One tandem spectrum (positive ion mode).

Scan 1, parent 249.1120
83.086 <12> "C6H11+"
85.065 <5> "C5H9O+"
95.086 <5> "C7H11+"
99.045 <6> "C5H7O2+"
107.050 <7> "C7H7O+"
109.065 <5> "C7H9O+"
111.081 <8> "C7H11O+"
129.070 <7> "C10H9+"
131.086 <14> "C10H11+"
145.065 <5> "C10H9O+"
145.103 <8>
149.096 <5> "C10H13O+"
157.065 <5> "C11H9O+"
159.080 <22> "C11H11O+"
161.096 <9> "C11H13O+"
171.080 <6> "C12H11O+"
171.116 <5> "C13H15+"
173.096 <9> "C12H13O+"
175.099 <12>
187.075 <18> "C12H11O2+"
189.091 <12> "C12H13O2+"
191.106 <13>
204.078 <8> "C12H12O3+•"
213.115 <11>
219.101 <9> "C13H15O3+"
231.104 <8>
233.121 <8>
249.112 <100> "precursor"
What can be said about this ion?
The ion is C14H17O4+. Estimated probability 1.00. Retention 2.3 min.

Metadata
Listed for the study as a whole: Homo sapiens, environmental samples
Instrument: Orbitrap (Q-Exactive)
Preparation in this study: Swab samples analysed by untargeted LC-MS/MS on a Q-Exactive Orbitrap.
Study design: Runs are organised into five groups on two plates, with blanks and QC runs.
Run details: material: swab
MassIVE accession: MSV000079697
